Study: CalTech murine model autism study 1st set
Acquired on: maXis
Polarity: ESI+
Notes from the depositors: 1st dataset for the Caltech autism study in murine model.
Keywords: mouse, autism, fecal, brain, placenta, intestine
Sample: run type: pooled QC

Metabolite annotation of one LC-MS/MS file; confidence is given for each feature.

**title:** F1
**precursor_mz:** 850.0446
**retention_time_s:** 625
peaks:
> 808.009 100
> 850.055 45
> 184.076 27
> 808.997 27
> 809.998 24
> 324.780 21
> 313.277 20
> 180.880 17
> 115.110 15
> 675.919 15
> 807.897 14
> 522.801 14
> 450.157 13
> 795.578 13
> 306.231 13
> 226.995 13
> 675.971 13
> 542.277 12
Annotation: Unassigned.

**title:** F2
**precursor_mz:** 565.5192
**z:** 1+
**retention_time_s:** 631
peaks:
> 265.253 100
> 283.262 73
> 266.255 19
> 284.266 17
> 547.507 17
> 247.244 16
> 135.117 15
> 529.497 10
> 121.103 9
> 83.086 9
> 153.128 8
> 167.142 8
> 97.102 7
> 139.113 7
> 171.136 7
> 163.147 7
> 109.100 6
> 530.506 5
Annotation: Composition C36H69O4+; not identified further. Likely class: Fatty Acyls.
Peaks: m/z 547.507 C36H67O3+; m/z 529.497 C36H65O2+; m/z 283.262 C18H35O2+; m/z 265.253 C18H33O+; m/z 167.142 C11H19O+; m/z 163.147 C12H19+; m/z 153.128 C10H17O+; m/z 135.117 C10H15+; m/z 97.102 C7H13+; m/z 83.086 C6H11+

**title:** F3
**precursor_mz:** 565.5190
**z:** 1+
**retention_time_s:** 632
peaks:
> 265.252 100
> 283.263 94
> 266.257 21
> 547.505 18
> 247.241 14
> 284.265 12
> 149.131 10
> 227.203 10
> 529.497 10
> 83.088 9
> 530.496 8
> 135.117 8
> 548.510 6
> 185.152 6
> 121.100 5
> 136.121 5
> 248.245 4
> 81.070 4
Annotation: Composition C36H69O4+; not identified further.
Peaks: m/z 547.505 C36H67O3+; m/z 529.497 C36H65O2+; m/z 283.263 C18H35O2+; m/z 265.252 C18H33O+; m/z 247.241 C18H31+; m/z 185.152 C11H21O2+; m/z 135.117 C10H15+; m/z 121.100 C9H13+; m/z 81.070 C6H9+

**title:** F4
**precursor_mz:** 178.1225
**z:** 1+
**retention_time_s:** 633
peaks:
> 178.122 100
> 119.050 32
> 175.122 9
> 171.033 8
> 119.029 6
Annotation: Composition C11H16NO+; not identified further.
Peaks: m/z 178.122 precursor; m/z 119.050 C8H7O+

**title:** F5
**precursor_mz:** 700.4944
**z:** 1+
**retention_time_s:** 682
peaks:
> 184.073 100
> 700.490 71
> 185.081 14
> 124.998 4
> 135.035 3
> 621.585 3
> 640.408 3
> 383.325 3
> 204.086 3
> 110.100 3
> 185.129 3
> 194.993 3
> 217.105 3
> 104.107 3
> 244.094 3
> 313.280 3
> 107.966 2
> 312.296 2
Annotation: [M+H]+ of PC 30:3, C38H70NO8P (rule-based lipid annotation).
Peaks: m/z 700.490 precursor; m/z 185.081 C9H13O4+; m/z 184.073 C5H15NO4P+

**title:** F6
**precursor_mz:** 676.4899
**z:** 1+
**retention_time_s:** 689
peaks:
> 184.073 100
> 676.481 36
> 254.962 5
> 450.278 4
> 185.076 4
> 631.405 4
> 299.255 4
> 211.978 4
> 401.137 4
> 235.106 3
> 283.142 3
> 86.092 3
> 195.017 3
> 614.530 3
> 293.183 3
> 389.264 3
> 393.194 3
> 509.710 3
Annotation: [M+H]+ of PC 28:1, C36H70NO8P (rule-based lipid annotation).
Peaks: m/z 184.073 C5H15NO4P+

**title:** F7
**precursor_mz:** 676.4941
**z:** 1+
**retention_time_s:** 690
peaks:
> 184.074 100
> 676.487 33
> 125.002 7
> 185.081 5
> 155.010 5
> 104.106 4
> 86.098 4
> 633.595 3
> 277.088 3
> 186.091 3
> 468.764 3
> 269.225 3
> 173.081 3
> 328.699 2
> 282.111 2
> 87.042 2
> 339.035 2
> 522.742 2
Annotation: Level 3: PC 28:1 | C36H70NO8P | [M+H]+.
Peaks: m/z 676.487 precursor; m/z 185.081 C9H13O4+; m/z 184.074 C5H15NO4P+; m/z 155.010 C3H8O5P+; m/z 104.106 C5H14NO+

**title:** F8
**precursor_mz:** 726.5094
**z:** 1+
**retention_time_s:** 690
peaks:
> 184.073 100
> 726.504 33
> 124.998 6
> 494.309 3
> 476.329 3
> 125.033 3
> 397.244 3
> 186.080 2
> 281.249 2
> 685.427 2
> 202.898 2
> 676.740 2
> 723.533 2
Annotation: [M+H]+ of PC 32:4, C40H72NO8P (rule-based lipid annotation). Sum composition; the individual chains are not resolved.
Peaks: m/z 726.504 precursor; m/z 184.073 C5H15NO4P+

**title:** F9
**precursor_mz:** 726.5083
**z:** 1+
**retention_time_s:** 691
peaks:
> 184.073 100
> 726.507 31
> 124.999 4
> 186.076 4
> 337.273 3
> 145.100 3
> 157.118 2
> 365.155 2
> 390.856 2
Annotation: Lipid: PC 32:4 (C40H72NO8P, [M+H]+). Sum composition; the individual chains are not resolved.
Peaks: m/z 726.507 precursor; m/z 184.073 C5H15NO4P+

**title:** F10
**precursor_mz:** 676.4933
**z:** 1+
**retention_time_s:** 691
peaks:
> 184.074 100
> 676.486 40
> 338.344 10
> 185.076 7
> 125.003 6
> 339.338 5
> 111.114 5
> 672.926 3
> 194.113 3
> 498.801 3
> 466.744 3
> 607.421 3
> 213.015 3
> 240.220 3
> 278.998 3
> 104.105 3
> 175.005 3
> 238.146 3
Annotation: phosphatidylcholine; PC 28:1; C36H70NO8P; [M+H]+.
Peaks: m/z 676.486 precursor; m/z 338.344 C22H44NO+; m/z 184.074 C5H15NO4P+

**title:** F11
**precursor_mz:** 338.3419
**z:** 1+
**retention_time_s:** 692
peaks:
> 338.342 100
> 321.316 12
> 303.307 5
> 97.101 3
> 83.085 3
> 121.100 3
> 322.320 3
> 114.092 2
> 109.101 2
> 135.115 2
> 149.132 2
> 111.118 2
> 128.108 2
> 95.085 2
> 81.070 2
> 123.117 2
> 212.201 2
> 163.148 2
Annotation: Likely formula C22H43NO ([M+H]+, ion C22H44NO+). Likely class: Fatty Acyls.
Peaks: m/z 338.342 precursor; m/z 321.316 C22H41O+; m/z 303.307 C22H39+; m/z 212.201 C13H26NO+; m/z 163.148 C12H19+; m/z 149.132 C11H17+; m/z 123.117 C9H15+; m/z 121.100 C9H13+; m/z 114.092 C6H12NO+; m/z 111.118 C8H15+; m/z 109.101 C8H13+; m/z 97.101 C7H13+; m/z 95.085 C7H11+; m/z 83.085 C6H11+; m/z 81.070 C6H9+

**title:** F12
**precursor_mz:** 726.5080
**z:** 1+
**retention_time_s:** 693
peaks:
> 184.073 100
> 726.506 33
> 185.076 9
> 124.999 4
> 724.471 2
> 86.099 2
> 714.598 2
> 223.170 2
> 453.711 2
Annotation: Lipid: PC 32:4 (C40H72NO8P, [M+H]+).
Peaks: m/z 726.506 precursor; m/z 184.073 C5H15NO4P+

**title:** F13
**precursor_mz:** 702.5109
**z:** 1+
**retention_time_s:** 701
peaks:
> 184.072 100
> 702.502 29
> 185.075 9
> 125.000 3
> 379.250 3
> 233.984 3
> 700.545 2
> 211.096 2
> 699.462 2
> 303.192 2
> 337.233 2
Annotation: Likely formula C38H72NO8P ([M+H]+, ion C38H73NO8P+). Likely class: Glycerophospholipids.
Peaks: m/z 702.502 precursor; m/z 184.072 C5H15NO4P+

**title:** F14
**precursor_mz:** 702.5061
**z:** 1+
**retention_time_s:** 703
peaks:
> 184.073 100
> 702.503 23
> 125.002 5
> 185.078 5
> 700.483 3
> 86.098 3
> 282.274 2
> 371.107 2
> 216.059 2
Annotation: PC 30:2, C38H72NO8P, [M+H]+; phosphatidylcholine by its class-specific fragments.
Peaks: m/z 702.503 precursor; m/z 184.073 C5H15NO4P+

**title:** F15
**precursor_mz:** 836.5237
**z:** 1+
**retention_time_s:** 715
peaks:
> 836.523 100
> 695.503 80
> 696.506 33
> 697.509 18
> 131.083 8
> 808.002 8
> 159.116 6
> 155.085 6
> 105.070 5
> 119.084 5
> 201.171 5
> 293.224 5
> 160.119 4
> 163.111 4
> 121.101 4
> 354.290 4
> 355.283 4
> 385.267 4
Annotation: Fragments are those of a phosphatidylethanolamine. Mass fits PE 44:12, C49H74NO8P, as [M+H]+.
Peaks: m/z 836.523 precursor; m/z 695.503 C47H67O4+; m/z 355.283 C21H39O4+; m/z 163.111 C11H15O+; m/z 159.116 C12H15+; m/z 155.085 C12H11+; m/z 121.101 C9H13+; m/z 105.070 C8H9+

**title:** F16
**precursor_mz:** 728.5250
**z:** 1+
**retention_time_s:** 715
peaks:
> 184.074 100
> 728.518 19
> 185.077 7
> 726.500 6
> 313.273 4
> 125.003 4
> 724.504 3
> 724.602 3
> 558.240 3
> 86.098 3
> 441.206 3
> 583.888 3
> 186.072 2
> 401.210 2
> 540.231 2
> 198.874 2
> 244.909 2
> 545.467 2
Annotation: phosphatidylcholine; PC 32:3; C40H74NO8P; [M+H]+. Sum composition; the individual chains are not resolved.
Peaks: m/z 728.518 precursor; m/z 313.273 C19H37O3+; m/z 184.074 C5H15NO4P+

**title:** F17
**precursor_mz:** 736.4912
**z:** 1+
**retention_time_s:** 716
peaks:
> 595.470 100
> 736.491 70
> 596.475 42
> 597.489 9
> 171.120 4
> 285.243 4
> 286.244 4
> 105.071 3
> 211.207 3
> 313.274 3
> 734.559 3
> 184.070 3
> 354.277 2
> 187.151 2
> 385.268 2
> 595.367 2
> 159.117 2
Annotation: phosphatidylethanolamine; PE 36:6; C41H70NO8P; [M+H]+.
Peaks: m/z 736.491 precursor; m/z 597.489 C39H65O4+

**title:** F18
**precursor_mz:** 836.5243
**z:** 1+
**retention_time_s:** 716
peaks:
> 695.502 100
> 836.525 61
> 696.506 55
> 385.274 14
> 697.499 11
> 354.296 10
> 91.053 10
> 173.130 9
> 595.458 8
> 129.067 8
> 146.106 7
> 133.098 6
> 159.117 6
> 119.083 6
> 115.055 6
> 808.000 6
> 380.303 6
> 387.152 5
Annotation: Fragments are those of a phosphatidylethanolamine. Mass fits PE 44:12, C49H74NO8P, as [M+H]+.
Peaks: m/z 836.525 precursor; m/z 695.502 C47H67O4+; m/z 159.117 C12H15+

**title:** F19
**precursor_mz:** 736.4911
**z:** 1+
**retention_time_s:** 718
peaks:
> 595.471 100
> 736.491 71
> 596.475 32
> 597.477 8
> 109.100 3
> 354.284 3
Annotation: [M+H]+ of PE 36:6, C41H70NO8P (rule-based lipid annotation).
Peaks: m/z 736.491 precursor; m/z 595.471 C39H63O4+

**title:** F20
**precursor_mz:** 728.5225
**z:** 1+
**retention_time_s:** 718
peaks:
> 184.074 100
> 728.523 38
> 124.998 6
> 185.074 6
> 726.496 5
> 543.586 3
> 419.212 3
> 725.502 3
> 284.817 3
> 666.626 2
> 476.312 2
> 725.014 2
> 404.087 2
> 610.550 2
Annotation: [M+H]+ of PC 32:3, C40H74NO8P (rule-based lipid annotation). Sum composition; the individual chains are not resolved.
Peaks: m/z 728.523 precursor; m/z 184.074 C5H15NO4P+

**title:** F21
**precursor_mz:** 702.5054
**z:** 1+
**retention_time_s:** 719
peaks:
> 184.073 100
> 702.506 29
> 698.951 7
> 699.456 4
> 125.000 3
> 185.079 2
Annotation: Level 3: PC 30:2 | C38H72NO8P | [M+H]+.
Peaks: m/z 702.506 precursor; m/z 184.073 C5H15NO4P+

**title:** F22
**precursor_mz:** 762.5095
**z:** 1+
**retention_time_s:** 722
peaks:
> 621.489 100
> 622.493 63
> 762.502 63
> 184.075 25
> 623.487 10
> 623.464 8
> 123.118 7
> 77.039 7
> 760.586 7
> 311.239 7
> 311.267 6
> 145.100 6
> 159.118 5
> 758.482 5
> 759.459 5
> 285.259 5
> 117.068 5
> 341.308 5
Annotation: Composition C43H73NO8P+; not identified further. Likely class: Glycerophospholipids.
Peaks: m/z 762.502 precursor; m/z 621.489 C41H65O4+; m/z 285.259 C21H33+; m/z 184.075 C12H10NO+; m/z 159.118 C12H15+; m/z 123.118 C9H15+; m/z 77.039 C6H5+

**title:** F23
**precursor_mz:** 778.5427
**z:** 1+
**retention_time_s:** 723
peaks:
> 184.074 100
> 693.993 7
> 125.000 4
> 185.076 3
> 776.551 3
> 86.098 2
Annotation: Likely formula C44H76NO8P ([M+H]+, ion C44H77NO8P+). Likely class: Glycerophospholipids.
Peaks: m/z 184.074 C5H15NO4P+; m/z 125.000 C2H6O4P+

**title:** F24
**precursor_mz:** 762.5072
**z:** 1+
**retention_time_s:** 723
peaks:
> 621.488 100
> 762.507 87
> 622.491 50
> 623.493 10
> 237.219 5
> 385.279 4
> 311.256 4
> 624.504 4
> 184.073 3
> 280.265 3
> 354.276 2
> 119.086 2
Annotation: Level 3: PE 38:7 | C43H72NO8P | [M+H]+. Sum composition; the individual chains are not resolved.
Peaks: m/z 762.507 precursor; m/z 621.488 C41H65O4+

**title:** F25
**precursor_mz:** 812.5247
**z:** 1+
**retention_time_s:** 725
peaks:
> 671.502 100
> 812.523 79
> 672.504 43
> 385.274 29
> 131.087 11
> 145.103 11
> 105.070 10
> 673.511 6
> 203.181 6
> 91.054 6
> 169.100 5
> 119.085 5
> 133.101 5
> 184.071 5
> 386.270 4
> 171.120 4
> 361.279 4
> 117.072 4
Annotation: Level 3: PE 42:10 | C47H74NO8P | [M+H]+.
Peaks: m/z 812.523 precursor; m/z 386.270 C24H36NO3+; m/z 203.181 C15H23+; m/z 169.100 C6H18O3P+; m/z 133.101 C10H13+; m/z 119.085 C9H11+; m/z 105.070 C8H9+; m/z 91.054 C7H7+

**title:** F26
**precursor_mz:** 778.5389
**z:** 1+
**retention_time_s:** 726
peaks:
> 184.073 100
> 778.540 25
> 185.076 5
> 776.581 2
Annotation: Level 3: PC 36:6 | C44H76NO8P | [M+H]+.
Peaks: m/z 778.540 precursor; m/z 184.073 C5H15NO4P+

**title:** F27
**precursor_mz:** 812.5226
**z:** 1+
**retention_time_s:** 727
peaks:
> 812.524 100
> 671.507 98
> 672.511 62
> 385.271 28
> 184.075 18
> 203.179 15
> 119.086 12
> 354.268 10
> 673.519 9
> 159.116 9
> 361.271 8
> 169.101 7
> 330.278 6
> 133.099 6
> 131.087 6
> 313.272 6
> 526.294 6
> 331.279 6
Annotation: Composition C47H75NO8P+; not identified further.
Peaks: m/z 812.524 precursor; m/z 673.519 C45H69O4+; m/z 672.511 C41H71NO4P+; m/z 671.507 C45H67O4+; m/z 526.294 C27H45NO7P+; m/z 361.271 C23H37O3+; m/z 330.278 C22H36NO+; m/z 313.272 C19H37O3+; m/z 203.179 C15H23+; m/z 184.075 C12H10NO+; m/z 169.101 C13H13+; m/z 159.116 C12H15+; m/z 119.086 C9H11+

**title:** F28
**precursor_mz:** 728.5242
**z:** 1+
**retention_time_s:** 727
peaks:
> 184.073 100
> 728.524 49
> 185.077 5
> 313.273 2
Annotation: PC 32:3, C40H74NO8P, [M+H]+; phosphatidylcholine by its class-specific fragments. Sum composition; the individual chains are not resolved.
Peaks: m/z 728.524 precursor; m/z 184.073 C5H15NO4P+

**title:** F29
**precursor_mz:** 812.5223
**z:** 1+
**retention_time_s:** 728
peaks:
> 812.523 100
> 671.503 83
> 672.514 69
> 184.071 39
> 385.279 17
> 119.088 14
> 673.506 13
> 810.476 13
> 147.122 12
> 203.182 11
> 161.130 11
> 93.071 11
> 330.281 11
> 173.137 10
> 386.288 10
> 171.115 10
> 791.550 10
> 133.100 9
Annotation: Composition C47H75NO8P+; not identified further. Likely class: Glycerophospholipids.
Peaks: m/z 812.523 precursor; m/z 672.514 C41H71NO4P+; m/z 671.503 C45H67O4+; m/z 386.288 C21H40NO5+; m/z 385.279 C28H35N+•; m/z 330.281 C22H36NO+; m/z 133.100 C10H13+; m/z 93.071 C7H9+
